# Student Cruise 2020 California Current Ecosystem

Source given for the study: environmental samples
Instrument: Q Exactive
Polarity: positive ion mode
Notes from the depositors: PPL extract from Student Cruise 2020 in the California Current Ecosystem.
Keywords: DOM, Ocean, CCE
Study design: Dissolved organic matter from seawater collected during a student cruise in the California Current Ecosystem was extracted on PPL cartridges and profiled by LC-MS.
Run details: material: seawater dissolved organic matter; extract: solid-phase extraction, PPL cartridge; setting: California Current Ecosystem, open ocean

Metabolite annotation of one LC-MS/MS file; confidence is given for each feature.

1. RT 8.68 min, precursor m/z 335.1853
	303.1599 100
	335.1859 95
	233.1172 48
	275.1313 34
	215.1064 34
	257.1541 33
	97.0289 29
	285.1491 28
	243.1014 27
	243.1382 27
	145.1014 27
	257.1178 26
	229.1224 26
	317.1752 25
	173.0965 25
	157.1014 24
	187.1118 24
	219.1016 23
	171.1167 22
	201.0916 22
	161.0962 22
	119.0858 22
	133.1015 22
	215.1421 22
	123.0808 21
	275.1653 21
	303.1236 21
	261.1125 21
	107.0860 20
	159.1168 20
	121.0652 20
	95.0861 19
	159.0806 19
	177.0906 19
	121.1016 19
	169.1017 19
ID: Composition C19H27O5+; not identified further.
Annotated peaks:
- m/z 95.0861 C7H11+
- m/z 97.0289 C5H5O2+
- m/z 107.0860 C8H11+
- m/z 119.0858 C9H11+
- m/z 121.0652 C8H9O+
- m/z 121.1016 C9H13+
- m/z 123.0808 C8H11O+
- m/z 133.1015 C10H13+
- m/z 145.1014 C11H13+ (loss of C8H14O5)
- m/z 157.1014 C12H13+ (loss of C7H14O5)
- m/z 159.0806 C11H11O+ (loss of C8H16O4)
- m/z 159.1168 C12H15+ (loss of C7H12O5)
- m/z 161.0962 C11H13O+ (loss of C8H14O4)
- m/z 169.1017 C13H13+ (loss of C6H14O5)
- m/z 171.1167 C13H15+ (loss of C6H12O5)
- m/z 173.0965 C12H13O+ (loss of C7H14O4)
- m/z 177.0906 C11H13O2+ (loss of C8H14O3)
- m/z 187.1118 C13H15O+ (loss of C6H12O4)
- m/z 201.0916 C13H13O2+ (loss of C6H14O3)
- m/z 215.1064 C14H15O2+ (loss of C5H12O3)
- m/z 219.1016 C13H15O3+ (loss of C6H12O2)
- m/z 229.1224 C15H17O2+ (loss of C4H10O3)
- m/z 233.1172 C14H17O3+ (loss of C5H10O2)
- m/z 243.1382 C16H19O2+ (loss of C3H8O3)
- m/z 257.1178 C16H17O3+ (loss of C3H10O2)
- m/z 257.1541 C17H21O2+ (loss of C2H6O3)
- m/z 261.1125 C15H17O4+ (loss of C4H10O)
- m/z 275.1653 C17H23O3+ (loss of C2H4O2)
- m/z 285.1491 C18H21O3+ (loss of CH6O2)
- m/z 303.1599 C18H23O4+ (loss of CH4O)
- m/z 317.1752 C19H25O4+ (loss of H2O)
- m/z 335.1859 C19H27O5+ precursor

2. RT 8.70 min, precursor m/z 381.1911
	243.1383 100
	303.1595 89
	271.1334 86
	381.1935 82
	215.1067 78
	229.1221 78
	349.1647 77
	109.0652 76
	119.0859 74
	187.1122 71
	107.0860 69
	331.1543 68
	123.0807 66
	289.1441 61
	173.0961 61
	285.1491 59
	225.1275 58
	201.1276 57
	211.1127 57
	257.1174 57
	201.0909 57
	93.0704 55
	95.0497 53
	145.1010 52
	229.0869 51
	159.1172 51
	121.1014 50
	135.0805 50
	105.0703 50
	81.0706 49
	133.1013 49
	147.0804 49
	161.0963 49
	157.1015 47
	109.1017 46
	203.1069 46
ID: Composition C20H29O7+; not identified further.
Annotated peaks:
- m/z 81.0706 C6H9+
- m/z 93.0704 C7H9+
- m/z 95.0497 C6H7O+
- m/z 105.0703 C8H9+
- m/z 107.0860 C8H11+
- m/z 109.0652 C7H9O+
- m/z 109.1017 C8H13+
- m/z 119.0859 C9H11+
- m/z 121.1014 C9H13+
- m/z 123.0807 C8H11O+
- m/z 133.1013 C10H13+
- m/z 135.0805 C9H11O+
- m/z 145.1010 C11H13+
- m/z 147.0804 C10H11O+
- m/z 157.1015 C12H13+
- m/z 159.1172 C12H15+
- m/z 161.0963 C11H13O+
- m/z 173.0961 C12H13O+
- m/z 187.1122 C13H15O+ (loss of C7H14O6)
- m/z 201.0909 C13H13O2+ (loss of C7H16O5)
- m/z 201.1276 C14H17O+ (loss of C6H12O6)
- m/z 203.1069 C13H15O2+ (loss of C7H14O5)
- m/z 215.1067 C14H15O2+ (loss of C6H14O5)
- m/z 229.1221 C15H17O2+ (loss of C5H12O5)
- m/z 243.1383 C16H19O2+ (loss of C4H10O5)
- m/z 271.1334 C17H19O3+ (loss of C3H10O4)
- m/z 285.1491 C18H21O3+ (loss of C2H8O4)
- m/z 289.1441 C17H21O4+ (loss of C3H8O3)
- m/z 303.1595 C18H23O4+ (loss of C2H6O3)
- m/z 331.1543 C19H23O5+ (loss of CH6O2)
- m/z 349.1647 C19H25O6+ (loss of CH4O)
- m/z 381.1935 C20H29O7+ precursor

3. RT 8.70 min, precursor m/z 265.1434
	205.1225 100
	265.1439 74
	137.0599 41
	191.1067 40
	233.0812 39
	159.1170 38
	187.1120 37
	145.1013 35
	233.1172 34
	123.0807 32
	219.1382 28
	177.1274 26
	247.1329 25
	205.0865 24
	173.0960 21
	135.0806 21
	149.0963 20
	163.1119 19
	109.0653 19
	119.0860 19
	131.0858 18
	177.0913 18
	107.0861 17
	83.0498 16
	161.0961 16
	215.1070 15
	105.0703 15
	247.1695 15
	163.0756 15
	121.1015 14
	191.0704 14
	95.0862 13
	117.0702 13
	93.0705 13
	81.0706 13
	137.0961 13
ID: Composition C15H21O4+; not identified further.
Annotated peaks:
- m/z 81.0706 C6H9+ (loss of C9H12O4)
- m/z 83.0498 C5H7O+ (loss of C10H14O3)
- m/z 93.0705 C7H9+ (loss of C8H12O4)
- m/z 95.0862 C7H11+ (loss of C8H10O4)
- m/z 105.0703 C8H9+ (loss of C7H12O4)
- m/z 107.0861 C8H11+ (loss of C7H10O4)
- m/z 109.0653 C7H9O+ (loss of C8H12O3)
- m/z 117.0702 C9H9+ (loss of C6H12O4)
- m/z 119.0860 C9H11+ (loss of C6H10O4)
- m/z 121.1015 C9H13+ (loss of C6H8O4)
- m/z 123.0807 C8H11O+ (loss of C7H10O3)
- m/z 131.0858 C10H11+ (loss of C5H10O4)
- m/z 135.0806 C9H11O+ (loss of C6H10O3)
- m/z 137.0599 C8H9O2+ (loss of C7H12O2)
- m/z 137.0961 C9H13O+ (loss of C6H8O3)
- m/z 145.1013 C11H13+ (loss of C4H8O4)
- m/z 149.0963 C10H13O+ (loss of C5H8O3)
- m/z 159.1170 C12H15+ (loss of C3H6O4)
- m/z 161.0961 C11H13O+ (loss of C4H8O3)
- m/z 163.0756 C10H11O2+ (loss of C5H10O2)
- m/z 163.1119 C11H15O+ (loss of C4H6O3)
- m/z 173.0960 C12H13O+ (loss of C3H8O3)
- m/z 177.0913 C11H13O2+ (loss of C4H8O2)
- m/z 177.1274 C12H17O+ (loss of C3H4O3)
- m/z 187.1120 C13H15O+ (loss of C2H6O3)
- m/z 191.0704 C11H11O3+ (loss of C4H10O)
- m/z 191.1067 C12H15O2+ (loss of C3H6O2)
- m/z 205.0865 C12H13O3+ (loss of C3H8O)
- m/z 205.1225 C13H17O2+ (loss of C2H4O2)
- m/z 215.1070 C14H15O2+ (loss of CH6O2)
- m/z 219.1382 C14H19O2+ (loss of CH2O2)
- m/z 233.1172 C14H17O3+ (loss of CH4O)
- m/z 247.1329 C15H19O3+ (loss of H2O)
- m/z 265.1439 C15H21O4+ precursor
